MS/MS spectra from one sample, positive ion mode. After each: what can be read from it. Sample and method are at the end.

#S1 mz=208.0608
{96.0444 Th, 12 [C5H6NO+ (loss of C5H4O3)] | 146.0602 Th, 2 | 162.0550 Th, 100 [C9H8NO2+ (loss of CH2O2)] | 163.0583 Th, 10 | 190.0503 Th, 7 [C10H8NO3+ (loss of H2O)] | 208.0608 Th, 3 [precursor]}
Identity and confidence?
Ion C10H10NO4+, likely [M+H]+ of C10H9NO4; structure open. RT 0.9 min.

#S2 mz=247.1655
{55.0548 Th, 5 [C4H7+ (loss of C7H16N2O4)] | 56.0500 Th, 6 [C3H6N+ (loss of C8H17NO4)] | 70.0655 Th, 4 | 72.0811 Th, 76 [C4H10N+ (loss of C7H13NO4)] | 73.0844 Th, 3 | 74.0603 Th, 21 [C3H8NO+ (loss of C8H15NO3)] | 81.0338 Th, 3 | 86.0965 Th, 5 [C5H12N+ (loss of C6H11NO4)] | 102.0550 Th, 7 [C4H8NO2+ (loss of C7H15NO2)] | 118.0864 Th, 3 | 130.0866 Th, 27 [C6H12NO2+ (loss of C5H11NO2)] | 148.0971 Th, 100 [C6H14NO3+ (loss of C5H9NO)] | 149.1002 Th, 7 | 158.0812 Th, 9 [C7H12NO3+ (loss of C4H11NO)] | 201.1028 Th, 3 | 229.1546 Th, 6 [C11H21N2O3+ (loss of H2O)] | 230.1034 Th, 4 | 247.1647 Th, 4 [precursor]}
Best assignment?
Composition C11H23N2O4+; not identified further. Likely class: Carboxylic acids and derivatives. RT 0.9 min.

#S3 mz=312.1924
{70.0654 Th, 100 [C4H8N+] | 72.0810 Th, 37 [C4H10N+] | 84.0809 Th, 13 | 98.0601 Th, 9 | 104.0529 Th, 18 | 116.0708 Th, 46 [C5H10NO2+ (loss of C10H16N2O2)] | 120.0809 Th, 11 | 136.0761 Th, 68 | 169.1337 Th, 49 [C9H17N2O+ (loss of C6H9NO3)] | 171.1491 Th, 16 | 197.0674 Th, 20 | 197.1288 Th, 54 [C10H17N2O2+ (loss of C5H9NO2)] | 213.1236 Th, 89 [C10H17N2O3+ (loss of C5H9NO)] | 214.1270 Th, 10 | 248.1280 Th, 11 | 276.1229 Th, 15 | 294.1334 Th, 27 | 312.1924 Th, 14 [precursor]}
Best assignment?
[M+H]+ of C15H25N3O4. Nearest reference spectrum Val-pro-pro, CC(C)C(N)C(=O)N1CCCC1C(=O)N1CCCC1C(=O)O; the fit is partial, so an isomer is as likely. RT 1.0 min.

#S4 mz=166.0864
{84.9598 Th, 77 | 85.0398 Th, 3 | 97.0397 Th, 4 | 102.9704 Th, 11 | 103.0542 Th, 3 | 110.0350 Th, 4 | 110.0604 Th, 2 | 120.0810 Th, 100 [C8H10N+ (loss of CH2O2)] | 120.9811 Th, 5 | 121.0650 Th, 3 | 121.0843 Th, 9 | 125.0712 Th, 3 | 125.9865 Th, 4 | 131.0495 Th, 4 | 139.0757 Th, 5 [C8H11O2+ (loss of HCN)] | 139.0869 Th, 8 | 143.9970 Th, 4 | 166.0864 Th, 7 [precursor]}
Annotation?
Composition C9H12NO2+; not identified further. May be an in-source fragment. RT 1.0 min.

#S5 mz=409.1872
{70.0656 Th, 7 [C4H8N+] | 72.0812 Th, 3 | 81.0339 Th, 3 | 84.0446 Th, 3 | 86.0967 Th, 7 [C5H12N+] | 112.0506 Th, 8 [C4H6N3O+] | 116.0709 Th, 3 | 120.0812 Th, 4 | 129.1026 Th, 3 | 130.0865 Th, 2 | 132.0815 Th, 3 | 136.0760 Th, 9 [C8H10NO+] | 144.0813 Th, 3 | 146.0604 Th, 14 [C9H8NO+] | 159.0917 Th, 4 | 188.0710 Th, 100 [C11H10NO2+] | 189.0743 Th, 15 | 205.0975 Th, 23 [C11H13N2O2+]}
Best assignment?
Composition C22H25N4O4+; not identified further. Likely class: Indoles and derivatives. RT 1.0 min.
Candidates for C11H12N2O2 [2M+H]+, with the chance of each: Tryptophan, NC(Cc1c[nH]c2ccccc12)C(=O)O: 30% | other: 70%

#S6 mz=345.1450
{70.0654 Th, 11 | 72.0810 Th, 7 | 84.0808 Th, 3 [C5H10N+] | 86.0965 Th, 6 [C5H12N+] | 91.0542 Th, 3 [C7H7+] | 102.0914 Th, 12 [C5H12NO+] | 116.0709 Th, 3 [C5H10NO2+] | 119.0494 Th, 4 [C8H7O+] | 127.0391 Th, 3 | 136.0760 Th, 100 [C8H10NO+] | 137.0791 Th, 7 | 167.0817 Th, 7 | 182.0817 Th, 5 [C9H12NO3+ (loss of C9H9NO2)] | 211.1077 Th, 4 | 229.1548 Th, 5 | 283.1289 Th, 3 | 345.1466 Th, 3 [precursor]}
Best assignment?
Formula C18H20N2O5, ion [M+H]+. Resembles Tyr-Tyr (NC(Cc1ccc(O)cc1)C(=O)NC(Cc1ccc(O)cc1)C(=O)O) but not peak for peak; possibly an isomer. (Organic acids and derivatives > Carboxylic acids and derivatives). RT 1.0 min.

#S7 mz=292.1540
{70.0654 Th, 16 [C4H8N+] | 72.0810 Th, 4 [C4H10N+] | 80.0496 Th, 4 [C5H6N+] | 84.0809 Th, 11 [C5H10N+] | 86.0965 Th, 16 [C5H12N+] | 114.0552 Th, 8 [C5H8NO2+ (loss of C11H14O2)] | 116.0707 Th, 6 [C5H10NO2+ (loss of C11H12O2)] | 120.0809 Th, 10 [C8H10N+ (loss of C8H12O4)] | 130.0865 Th, 9 [C6H12NO2+ (loss of C10H10O2)] | 132.0656 Th, 4 [C5H10NO3+ (loss of C11H12O)] | 159.0916 Th, 5 | 167.0816 Th, 8 | 179.0705 Th, 6 [C10H11O3+ (loss of C6H11NO)] | 183.0807 Th, 14 [C13H11O+ (loss of C3H11NO3)] | 215.1068 Th, 5 [C14H15O2+ (loss of C2H7NO2)] | 274.1434 Th, 16 [C16H20NO3+ (loss of H2O)] | 275.1022 Th, 4 | 292.1541 Th, 100 [precursor]}
Annotation?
Tentative composition C16H22NO4+. RT 1.1 min.

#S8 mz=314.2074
{70.0654 Th, 84 [C4H8N+] | 71.0687 Th, 4 | 72.0811 Th, 19 [C4H10N+] | 84.0809 Th, 2 | 86.0965 Th, 4 | 98.0601 Th, 2 | 116.0707 Th, 7 [C5H10NO2+ (loss of C10H18N2O2)] | 157.0972 Th, 6 [C7H13N2O2+ (loss of C8H15NO2)] | 169.1336 Th, 15 [C9H17N2O+ (loss of C6H11NO3)] | 173.1288 Th, 3 | 185.0923 Th, 3 | 197.1289 Th, 13 [C10H17N2O2+ (loss of C5H11NO2)] | 215.1391 Th, 100 [C10H19N2O3+ (loss of C5H9NO)] | 216.1428 Th, 12 | 229.1547 Th, 5 [C11H21N2O3+ (loss of C4H7NO)] | 314.2072 Th, 13 [precursor]}
Annotation?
Ion C15H28N3O4+, likely [M+H]+ of C15H27N3O4; structure open. RT 1.1 min.
Candidates for C15H27N3O4 [M+H]+, with the chance of each: Val-Pro-Val, CC(C)C(N)C(=O)N1CCCC1C(=O)NC(C(=O)O)C(C)C: 22% | Pro-Val-Val, CC(C)C(NC(=O)C(NC(=O)C1CCCN1)C(C)C)C(=O)O: 8% | Val-Val-Pro, CC(C)C(N)C(=O)NC(C(=O)N1CCCC1C(=O)O)C(C)C: 6% | other: 64%

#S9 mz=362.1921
{70.0654 Th, 20 [C4H8N+] | 72.0811 Th, 19 [C4H10N+] | 74.0603 Th, 41 [C3H8NO+] | 84.0445 Th, 17 [C4H6NO+] | 86.0965 Th, 44 [C5H12N+] | 101.0710 Th, 16 [C4H9N2O+] | 102.0550 Th, 16 [C4H8NO2+] | 132.1022 Th, 30 [C6H14NO2+] | 140.0710 Th, 47 [C7H10NO2+] | 150.0916 Th, 24 [C9H12NO+] | 164.1073 Th, 13 [C10H14NO+ (loss of C5H14N2O6)] | 168.0657 Th, 24 [C8H10NO3+ (loss of C7H18N2O4)] | 185.0925 Th, 20 [C8H13N2O3+ (loss of C7H15NO4)] | 186.1127 Th, 15 [C9H16NO3+ (loss of C6H12N2O4)] | 203.1031 Th, 100 [C8H15N2O4+ (loss of C7H13NO3)] | 231.0977 Th, 63 [C9H15N2O5+ (loss of C6H13NO2)] | 243.1333 Th, 17 [C11H19N2O4+ (loss of C4H9NO3)] | 309.1811 Th, 50}
What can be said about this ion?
Ion C15H28N3O7+, likely [M+H]+ of C15H27N3O7; structure open. RT 1.1 min.
Candidates for C15H27N3O7 [M+H]+, with the chance of each: Thr-Glu-Leu, CC(C)CC(NC(=O)C(CCC(=O)O)NC(=O)C(N)C(C)O)C(=O)O: 6% | Thr-Glu-Ile, CCC(C)C(NC(=O)C(CCC(=O)O)NC(=O)C(N)C(C)O)C(=O)O: 5% | other: 89%

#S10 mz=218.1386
{60.0449 Th, 17 [C2H6NO+ (loss of C8H14O3)] | 72.0810 Th, 85 [C4H10N+ (loss of C6H10O4)] | 73.0844 Th, 10 | 74.0603 Th, 21 [C3H8NO+ (loss of C7H12O3)] | 84.0445 Th, 39 [C4H6NO+ (loss of C6H14O3)] | 86.0965 Th, 20 [C5H12N+ (loss of C5H8O4)] | 102.0551 Th, 18 [C4H8NO2+ (loss of C6H12O2)] | 109.1012 Th, 13 [C8H13+ (loss of C2H7NO4)] | 118.0863 Th, 17 [C5H12NO2+ (loss of C5H8O2)] | 132.1024 Th, 16 [C6H14NO2+ (loss of C4H6O2)] | 144.0480 Th, 14 | 144.0657 Th, 12 [C6H10NO3+ (loss of C4H10O)] | 154.1227 Th, 79 [C9H16NO+ (loss of CH2O2 + H2O)] | 158.0812 Th, 71 [C7H12NO3+ (loss of C3H8O)] | 172.1333 Th, 100 [C9H18NO2+ (loss of CH2O2)] | 172.9525 Th, 11 | 173.1287 Th, 14 | 218.1387 Th, 16 [precursor]}
Identity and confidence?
Composition C10H20NO4+; not identified further. RT 1.2 min.

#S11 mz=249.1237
{86.0965 Th, 13 [C5H12N+ (loss of C8H5NO3)] | 113.0710 Th, 28 [C5H9N2O+ (loss of C8H8O2)] | 137.0600 Th, 14 [C8H9O2+ (loss of C5H8N2O)] | 144.0810 Th, 41 [C10H10N+ (loss of C3H7NO3)] | 155.0703 Th, 9 [C8H11O3+ (loss of C5H6N2)] | 158.0965 Th, 65 [C11H12N+ (loss of C2H5NO3)] | 159.0999 Th, 9 | 162.1025 Th, 29 | 168.0811 Th, 19 [C12H10N+ (loss of CH7NO3)] | 172.0757 Th, 41 [C11H10NO+ (loss of C2H7NO2)] | 178.0866 Th, 14 [C10H12NO2+ (loss of C3H5NO)] | 188.0706 Th, 14 [C11H10NO2+ (loss of C2H7NO)] | 214.0865 Th, 44 [C13H12NO2+ (loss of H2O + NH3)] | 215.0905 Th, 10 | 231.1129 Th, 44 [C13H15N2O2+ (loss of H2O)] | 232.0969 Th, 100 [C13H14NO3+ (loss of NH3)] | 233.1004 Th, 14 | 249.1228 Th, 29 [precursor]}
What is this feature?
Ion C13H17N2O3+, likely [M+H]+ of C13H16N2O3; structure open. RT 1.2 min.
Candidates for C13H16N2O3 [M+H]+, with the chance of each: 2-amino-3-[2-(2-hydroxyethyl)-1H-indol-3-yl]propanoic acid, NC(Cc1c(CCO)[nH]c2ccccc12)C(=O)O: 19% | NC(CC12OCCC1Nc1ccccc12)C(=O)O: 3% | NC(CC12CCOC1Nc1ccccc12)C(=O)O: 3% | other: 75%

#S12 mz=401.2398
{70.0654 Th, 65 [C4H8N+] | 71.0688 Th, 2 | 72.0810 Th, 5 [C4H10N+] | 84.0445 Th, 2 | 86.0966 Th, 8 [C5H12N+] | 101.0711 Th, 4 [C4H9N2O+] | 110.0715 Th, 5 [C5H8N3+] | 116.0709 Th, 3 | 143.1183 Th, 3 | 173.0925 Th, 2 | 187.1081 Th, 100 [C8H15N2O3+] | 187.1445 Th, 21 [C9H19N2O2+] | 188.1116 Th, 11 | 188.1481 Th, 3 | 215.1392 Th, 3}
Which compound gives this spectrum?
Ion C18H33N4O6+, likely [M+H]+ of C18H32N4O6; structure open. Likely class: Polypeptides. RT 1.3 min.
Candidates for C18H32N4O6 [M+H]+, with the chance of each: CCC(C)C(NC(=O)C(N)C(C)O)C(=O)N1CCCC1C(=O)NC(C)C(=O)O (in silico): 8% | CC(C)CC(NC(=O)C(N)C(C)O)C(=O)N1CCCC1C(=O)NC(C)C(=O)O (in silico): 6% | other: 86%

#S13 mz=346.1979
{70.0654 Th, 12 [C4H8N+] | 72.0811 Th, 100 [C4H10N+] | 73.0845 Th, 5 | 84.0809 Th, 6 [C5H10N+] | 86.0965 Th, 63 [C5H12N+] | 102.0551 Th, 11 [C4H8NO2+] | 118.0863 Th, 7 [C5H12NO2+] | 167.0816 Th, 13 [C8H11N2O2+ (loss of C7H17NO4)] | 183.1132 Th, 18 [C9H15N2O2+ (loss of C6H13NO4)] | 199.1809 Th, 27 [C11H23N2O+ (loss of C4H5NO5)] | 201.1238 Th, 47 [C9H17N2O3+ (loss of C6H11NO3)] | 227.1757 Th, 13 [C12H23N2O2+ (loss of C3H5NO4)] | 229.1183 Th, 65 [C10H17N2O4+ (loss of C5H11NO2)] | 230.1221 Th, 9 | 231.1706 Th, 10 [C11H23N2O3+ (loss of C4H5NO3)] | 247.1112 Th, 4 | 273.1237 Th, 6 | 301.1190 Th, 4}
Identity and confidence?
Ion C15H28N3O6+, likely [M+H]+ of C15H27N3O6; structure open. RT 1.3 min.

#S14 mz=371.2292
{70.0654 Th, 72 [C4H8N+] | 84.0446 Th, 6 [C4H6NO+] | 84.0809 Th, 31 [C5H10N+] | 86.0965 Th, 33 [C5H12N+] | 90.9767 Th, 3 | 101.1074 Th, 5 [C5H13N2+] | 101.9715 Th, 3 | 116.0703 Th, 4 | 129.1025 Th, 42 [C6H13N2O+] | 130.0502 Th, 4 | 130.0867 Th, 6 [C6H12NO2+] | 147.0763 Th, 5 [C5H11N2O3+] | 156.0659 Th, 3 | 157.1333 Th, 13 [C8H17N2O+] | 187.1081 Th, 100 [C8H15N2O3+ (loss of C9H16N2O2)] | 188.1114 Th, 10 | 197.1645 Th, 4 [C11H21N2O+ (loss of C6H10N2O4)] | 297.1812 Th, 8 [C15H25N2O4+ (loss of C2H6N2O)]}
What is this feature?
Ion C17H31N4O5+, likely [M+H]+ of C17H30N4O5; structure open. Likely class: Polypeptides. RT 1.4 min.

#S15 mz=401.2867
{70.0654 Th, 92 [C4H8N+] | 71.0688 Th, 5 | 72.0812 Th, 6 [C4H10N+] | 84.0809 Th, 6 [C5H10N+] | 86.0966 Th, 24 [C5H12N+] | 127.0975 Th, 4 [C5H11N4+] | 173.0922 Th, 8 [C7H13N2O3+] | 183.1499 Th, 8 [C10H19N2O+] | 187.1082 Th, 100 [C8H15N2O3+] | 187.1443 Th, 20 [C9H19N2O2+] | 188.1118 Th, 12 | 215.1395 Th, 6 [C10H19N2O3+ (loss of C8H18N4O)] | 217.1182 Th, 23 [C9H17N2O4+ (loss of C9H20N4)] | 225.1704 Th, 8 [C11H21N4O+ (loss of C7H16N2O3)] | 231.0978 Th, 29 | 270.1916 Th, 4 | 288.2031 Th, 10 [C12H26N5O3+ (loss of C6H11NO)] | 401.2870 Th, 43 [precursor]}
Best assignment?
Ion C18H37N6O4+, likely [M+H]+ of C18H36N6O4; structure open. Likely class: Polypeptides. RT 1.4 min.

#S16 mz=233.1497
{56.0500 Th, 9 [C3H6N+ (loss of C7H15NO4)] | 58.0656 Th, 4 [C3H8N+ (loss of C7H13NO4)] | 74.0603 Th, 100 [C3H8NO+ (loss of C7H13NO3)] | 75.0637 Th, 3 | 84.0446 Th, 4 | 86.0965 Th, 20 [C5H12N+ (loss of C5H9NO4)] | 101.0711 Th, 5 [C4H9N2O+ (loss of C6H12O3)] | 120.0809 Th, 3 | 132.1023 Th, 31 [C6H14NO2+ (loss of C4H7NO2)] | 169.1337 Th, 3 | 187.1445 Th, 18 [C9H19N2O2+ (loss of CH2O2)] | 188.1479 Th, 2 | 193.9305 Th, 4 | 215.1391 Th, 4 | 233.1496 Th, 10 [precursor]}
Which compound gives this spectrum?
Composition C10H21N2O4+; not identified further. Likely class: Carboxylic acids and derivatives. RT 1.4 min.

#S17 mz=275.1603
{70.0655 Th, 4 | 72.0811 Th, 65 [C4H10N+] | 73.0844 Th, 5 | 81.0337 Th, 8 | 84.0445 Th, 18 [C4H6NO+ (loss of C8H17NO4)] | 84.0809 Th, 5 | 86.0966 Th, 6 | 102.0551 Th, 6 [C4H8NO2+ (loss of C8H15NO3)] | 116.1075 Th, 3 | 130.0867 Th, 4 [C6H12NO2+ (loss of C6H11NO3)] | 144.0813 Th, 4 | 158.0813 Th, 55 [C7H12NO3+ (loss of C5H11NO2)] | 159.0847 Th, 5 | 176.0920 Th, 100 [C7H14NO4+ (loss of C5H9NO)] | 177.0955 Th, 8 | 186.0918 Th, 5 | 259.1085 Th, 6 | 275.1606 Th, 18 [precursor]}
Annotation?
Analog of Val-Glu (CC(C)C(N)C(=O)NC(CCC(=O)O)C(=O)O); mass difference +28.0313, +C2H4. (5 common, 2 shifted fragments) Ion C12H23N2O5+, neutral C12H22N2O5. The scaffold is a hypothesis. RT 1.4 min.

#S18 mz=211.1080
{70.0654 Th, 36 [C4H8N+ (loss of C6H7NO3)] | 86.0965 Th, 17 [C5H12N+ (loss of C5H3NO3)] | 96.0444 Th, 42 [C5H6NO+ (loss of C5H9NO2)] | 147.0919 Th, 40 [C9H11N2+ (loss of CH2O2 + H2O)] | 149.0599 Th, 18 [C9H9O2+ (loss of CH6N2O)] | 154.0611 Th, 14 | 165.1024 Th, 80 [C9H13N2O+ (loss of CH2O2)] | 166.0865 Th, 16 [C9H12NO2+ (loss of CH3NO)] | 175.0870 Th, 28 [C10H11N2O+ (loss of 2 H2O)] | 187.9172 Th, 12 | 193.0976 Th, 100 [C10H13N2O2+ (loss of H2O)] | 193.9303 Th, 24 | 194.0819 Th, 19 [C10H12NO3+ (loss of NH3)] | 194.1012 Th, 15 | 194.1182 Th, 13 | 195.0769 Th, 13 [C9H11N2O3+ (loss of CH4)] | 195.1136 Th, 12 | 211.1077 Th, 66 [precursor]}
Identity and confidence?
Ion C10H15N2O3+, likely [M+H]+ of C10H14N2O3; structure open. RT 1.5 min.
Candidates for C10H14N2O3 [M+H]+, with the chance of each: Pelopurin A, O=C1C2CCCN2C(=O)C2(O)CCCN12: 18% | Cyclic-Pro-hyp, O=C1C2CC(O)CN2C(=O)C2CCCN12: 5% | other: 77%

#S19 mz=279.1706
{69.0701 Th, 5 [C5H9+] | 70.0654 Th, 15 [C4H8N+] | 72.0810 Th, 34 [C4H10N+] | 84.0808 Th, 8 [C5H10N+ (loss of C10H13NO3)] | 86.0966 Th, 16 [C5H12N+ (loss of C10H11NO3)] | 96.0443 Th, 9 [C5H6NO+ (loss of C10H17NO2)] | 120.0808 Th, 7 [C8H10N+ (loss of C7H13NO3)] | 121.0889 Th, 9 [C8H11N+•] | 136.0761 Th, 10 [C8H10NO+ (loss of C7H13NO2)] | 149.0232 Th, 14 [C8H5O3+ (loss of C7H18N2)] | 165.1025 Th, 5 [C9H13N2O+ (loss of C6H10O2)] | 166.0865 Th, 28 [C9H12NO2+ (loss of C6H11NO)] | 182.0815 Th, 6 [C9H12NO3+ (loss of C6H11N)] | 215.0820 Th, 4 | 225.9804 Th, 6 | 233.1649 Th, 14 [C14H21N2O+ (loss of CH2O2)] | 262.1076 Th, 5 | 279.1703 Th, 100 [precursor]}
What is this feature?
Ion C15H23N2O3+, likely [M+H]+ of C15H22N2O3; structure open. Likely class: Carboxylic acids and derivatives. RT 1.5 min.
Candidates for C15H22N2O3 [M+H]+, with the chance of each: H-Ile-Phe, CCC(C)C(N)C(=O)NC(Cc1ccccc1)C(=O)O: 7% | H-Leu-Phe-OH, CC(C)CC(N)C(=O)NC(Cc1ccccc1)C(=O)O: 6% | other: 87%

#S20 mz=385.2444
{70.0654 Th, 69 [C4H8N+] | 72.0811 Th, 22 [C4H10N+] | 84.0809 Th, 2 | 86.0965 Th, 23 [C5H12N+] | 99.0299 Th, 2 | 110.0715 Th, 4 [C5H8N3+] | 116.0708 Th, 3 | 118.0868 Th, 3 | 163.1592 Th, 2 | 171.1497 Th, 2 | 173.0923 Th, 100 [C7H13N2O3+] | 174.0960 Th, 9 | 185.1652 Th, 13 [C10H21N2O+] | 199.1450 Th, 3 | 213.1601 Th, 4 [C11H21N2O2+ (loss of C7H12N2O3)] | 229.1549 Th, 9 [C11H21N2O3+ (loss of C7H12N2O2)] | 297.9011 Th, 2 | 344.1139 Th, 2}
Identity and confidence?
Ion C18H33N4O5+, likely [M+H]+ of C18H32N4O5; structure open. RT 1.5 min.
Candidates for C18H32N4O5 [M+H]+, with the chance of each: CC(C)CC(NC(=O)C(N)C(C)C)C(=O)N1CCCC1C(=O)NCC(=O)O: 11% | CCC(C)C(NC(=O)C(N)C(C)C)C(=O)N1CCCC1C(=O)NCC(=O)O (in silico): 4% | other: 85%

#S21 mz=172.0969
{72.0811 Th, 6 [C4H10N+ (loss of C4H4O3)] | 89.0709 Th, 5 | 89.9398 Th, 5 | 98.0965 Th, 9 [C6H12N+ (loss of C2H2O3)] | 100.1121 Th, 27 [C6H14N+ (loss of C2O3)] | 107.9505 Th, 6 | 125.9611 Th, 5 | 126.0916 Th, 100 [C7H12NO+ (loss of CH2O2)] | 127.0948 Th, 8 | 128.1437 Th, 6 | 130.9668 Th, 15 | 142.1468 Th, 14 | 148.9772 Th, 20 | 149.9404 Th, 5 | 150.0144 Th, 4 | 154.0864 Th, 17 [C8H12NO2+ (loss of H2O)] | 156.1020 Th, 18 | 172.0969 Th, 12 [precursor]}
Annotation?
Composition C8H14NO3+; not identified further. RT 1.6 min.

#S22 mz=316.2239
{70.0654 Th, 17 [C4H8N+] | 72.0811 Th, 4 | 84.0446 Th, 4 [C4H6NO+] | 84.0808 Th, 3 | 86.0965 Th, 100 [C5H12N+] | 87.0999 Th, 6 | 105.0700 Th, 3 | 116.0708 Th, 14 [C5H10NO2+] | 157.0973 Th, 7 [C7H13N2O2+ (loss of C8H17NO2)] | 173.1288 Th, 10 [C8H17N2O2+ (loss of C7H13NO2)] | 185.0925 Th, 6 [C8H13N2O3+ (loss of C7H17NO)] | 199.1810 Th, 31 [C11H23N2O+ (loss of C4H7NO3)] | 200.1843 Th, 5 | 203.1394 Th, 9 [C9H19N2O3+ (loss of C6H11NO)] | 204.0634 Th, 4 | 215.1393 Th, 5 [C10H19N2O3+ (loss of C5H11NO)] | 227.1756 Th, 12 [C12H23N2O2+ (loss of C3H7NO2)] | 229.1547 Th, 4}
Identity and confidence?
Ion C15H30N3O4+, likely [M+H]+ of C15H29N3O4; structure open. RT 1.6 min.

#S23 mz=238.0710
{76.0760 Th, 8 | 84.0809 Th, 12 | 86.0601 Th, 30 [C4H8NO+ (loss of C7H4O4)] | 89.0598 Th, 20 | 107.0492 Th, 8 [C7H7O+ (loss of C4H5NO4)] | 120.0810 Th, 27 [C8H10N+ (loss of C3H2O5)] | 124.0762 Th, 9 [C7H10NO+ (loss of C4H2O4)] | 134.0603 Th, 11 [C8H8NO+ (loss of C3H4O4)] | 146.0605 Th, 28 [C9H8NO+ (loss of C2H4O4)] | 152.0708 Th, 73 [C8H10NO2+ (loss of C3H2O3)] | 163.0391 Th, 22 [C9H7O3+ (loss of C2H5NO2)] | 164.0708 Th, 22 [C9H10NO2+ (loss of C2H2O3)] | 166.0863 Th, 24 [C9H12NO2+ (loss of C2O3)] | 174.0552 Th, 19 [C10H8NO2+ (loss of CH2O2 + H2O)] | 192.0658 Th, 100 [C10H10NO3+ (loss of CH2O2)] | 193.0977 Th, 8 | 221.1280 Th, 8 | 238.0711 Th, 15 [precursor]}
Identity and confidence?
Ion C11H12NO5+, likely [M+H]+ of C11H11NO5; structure open. RT 1.7 min.
Candidates for C11H11NO5 [M+H]+, with the chance of each: N-(carboxycarbonyl)-phenylalanine, O=C(O)C(=O)NC(Cc1ccccc1)C(=O)O: 10% | O=CC(=O)NC(Cc1ccc(O)cc1)C(=O)O (in silico): 6% | other: 84%

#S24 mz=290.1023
{70.0654 Th, 5 [C4H8N+] | 84.0809 Th, 4 [C5H10N+] | 86.0965 Th, 4 | 108.0444 Th, 13 [C6H6NO+ (loss of C9H10O4)] | 109.0524 Th, 6 [C6H7NO+•] | 116.0707 Th, 4 [C5H10NO2+ (loss of C10H6O3)] | 126.0552 Th, 7 [C6H8NO2+ (loss of C9H8O3)] | 136.0762 Th, 4 [C8H10NO+ (loss of C7H6O4)] | 142.1593 Th, 3 | 165.0546 Th, 7 [C9H9O3+ (loss of C6H7NO2)] | 188.0712 Th, 19 [C11H10NO2+ (loss of C4H6O3)] | 205.0975 Th, 13 | 230.0813 Th, 15 [C13H12NO3+ (loss of C2H4O2)] | 231.0652 Th, 18 [C13H11O4+ (loss of C2H5NO)] | 272.0918 Th, 41 [C15H14NO4+ (loss of H2O)] | 273.0760 Th, 11 [C15H13O5+ (loss of NH3)] | 273.0952 Th, 8 | 290.1023 Th, 100 [precursor]}
What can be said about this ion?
Composition C15H16NO5+; not identified further. RT 1.8 min.

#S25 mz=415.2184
{70.0655 Th, 100 [C4H8N+] | 72.0812 Th, 24 [C4H10N+] | 84.0810 Th, 11 [C5H10N+] | 86.0965 Th, 69 [C5H12N+] | 111.0441 Th, 7 [C6H7O2+] | 116.0709 Th, 7 [C5H10NO2+] | 129.0547 Th, 7 [C6H9O3+] | 131.1185 Th, 8 [C6H15N2O+] | 136.0758 Th, 5 [C8H10NO+] | 141.0658 Th, 6 [C6H9N2O2+] | 143.1182 Th, 14 [C7H15N2O+] | 159.0766 Th, 10 [C6H11N2O3+] | 214.1185 Th, 6 [C9H16N3O3+] | 229.1547 Th, 57 [C11H21N2O3+ (loss of C7H10N2O4)] | 230.1579 Th, 8 | 242.1503 Th, 7 [C11H20N3O3+ (loss of C7H11NO4)] | 245.1131 Th, 36 [C10H17N2O5+ (loss of C8H14N2O2)] | 389.4503 Th, 5}
Annotation?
Ion C18H31N4O7+, likely [M+H]+ of C18H30N4O7; structure open. RT 1.8 min.

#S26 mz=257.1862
{70.0655 Th, 9 [C4H8N+ (loss of C9H17NO3)] | 84.0809 Th, 12 [C5H10N+ (loss of C8H15NO3)] | 86.0965 Th, 14 [C5H12N+ (loss of C8H13NO3)] | 98.0965 Th, 100 [C6H12N+ (loss of C7H13NO3)] | 99.0998 Th, 4 | 102.0915 Th, 18 [C5H12NO+ (loss of C8H13NO2)] | 115.0868 Th, 5 [C5H11N2O+ (loss of C8H14O2)] | 116.0709 Th, 5 [C5H10NO2+ (loss of C8H15NO)] | 123.1169 Th, 5 [C9H15+ (loss of C4H10N2O3)] | 126.0917 Th, 7 [C7H12NO+ (loss of C6H13NO2)] | 133.0321 Th, 8 | 140.1439 Th, 23 [C9H18N+ (loss of C4H7NO3)] | 166.0862 Th, 4 | 184.0723 Th, 9 | 216.9513 Th, 4 | 240.1131 Th, 6 | 241.0968 Th, 5 | 257.1859 Th, 49 [precursor]}
What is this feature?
Ion C13H25N2O3+, likely [M+H]+ of C13H24N2O3; structure open. Likely class: Carboxylic acids and derivatives. RT 1.9 min.

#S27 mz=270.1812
{58.0656 Th, 24 [C3H8N+] | 70.0654 Th, 40 [C4H8N+] | 72.0811 Th, 8 [C4H10N+ (loss of C9H14N2O3)] | 84.0809 Th, 88 [C5H10N+ (loss of C8H14N2O3)] | 84.9598 Th, 8 | 86.0965 Th, 12 [C5H12N+ (loss of C8H12N2O3)] | 110.0965 Th, 100 [C7H12N+ (loss of C6H12N2O3)] | 116.0708 Th, 22 [C5H10NO2+ (loss of C8H14N2O)] | 127.0393 Th, 10 [C6H7O3+ (loss of C7H17N3)] | 127.1232 Th, 51 [C7H15N2+ (loss of C6H9NO3)] | 155.1181 Th, 13 [C8H15N2O+ (loss of C5H9NO2)] | 173.1286 Th, 38 [C8H17N2O2+ (loss of C5H7NO)] | 192.9109 Th, 8 | 248.9000 Th, 7 | 252.1707 Th, 19 [C13H22N3O2+ (loss of H2O)] | 253.1546 Th, 37 [C13H21N2O3+ (loss of NH3)] | 254.1582 Th, 7 | 270.1813 Th, 51 [precursor]}
What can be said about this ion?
Ion C13H24N3O3+, likely [M+H]+ of C13H23N3O3; structure open. Likely class: Carboxylic acids and derivatives. RT 1.9 min.

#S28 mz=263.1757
{55.0548 Th, 3 | 56.0500 Th, 9 [C3H6N+] | 70.0654 Th, 14 [C4H8N+ (loss of C11H15NO2)] | 72.0810 Th, 91 [C4H10N+ (loss of C11H13NO2)] | 84.0809 Th, 100 [C5H10N+ (loss of C10H13NO2)] | 85.0841 Th, 5 | 86.0964 Th, 4 | 104.0529 Th, 15 | 116.0708 Th, 74 [C5H10NO2+ (loss of C10H13N)] | 117.0741 Th, 4 | 120.0810 Th, 74 [C8H10N+ (loss of C7H13NO2)] | 121.0844 Th, 7 | 122.0713 Th, 2 | 166.0864 Th, 13 [C9H12NO2+ (loss of C6H11N)] | 177.0548 Th, 10 | 204.0660 Th, 5 | 246.1488 Th, 7 [C15H20NO2+ (loss of NH3)] | 247.0712 Th, 2}
Which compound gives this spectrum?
Composition C15H23N2O2+; not identified further. RT 1.9 min.

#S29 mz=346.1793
{56.0500 Th, 14 [C3H6N+] | 61.0111 Th, 3 | 70.0654 Th, 77 [C4H8N+] | 71.0688 Th, 4 | 72.0811 Th, 9 [C4H10N+] | 86.0965 Th, 26 [C5H12N+] | 104.0529 Th, 43 [C4H10NS+] | 157.1337 Th, 7 [C8H17N2O+ (loss of C7H11NO3S)] | 167.0816 Th, 8 [C8H11N2O2+ (loss of C7H17NO2S)] | 181.0974 Th, 7 [C9H13N2O2+ (loss of C6H15NO2S)] | 186.1241 Th, 4 | 199.1808 Th, 5 [C11H23N2O+ (loss of C4H5NO3S)] | 200.1398 Th, 2 | 201.1061 Th, 10 [C9H17N2OS+ (loss of C6H11NO3)] | 215.1391 Th, 100 [C10H19N2O3+ (loss of C5H9NOS)] | 216.1428 Th, 11 | 229.1005 Th, 6 [C10H17N2O2S+ (loss of C5H11NO2)] | 346.1801 Th, 13 [precursor]}
Which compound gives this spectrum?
Ion C15H28N3O4S+, likely [M+H]+ of C15H27N3O4S; structure open. RT 2.0 min.
Candidates for C15H27N3O4S [M+H]+, with the chance of each: Met-Pro-Val, CSCCC(N)C(=O)N1CCCC1C(=O)NC(C(=O)O)C(C)C: 32% | other: 68%

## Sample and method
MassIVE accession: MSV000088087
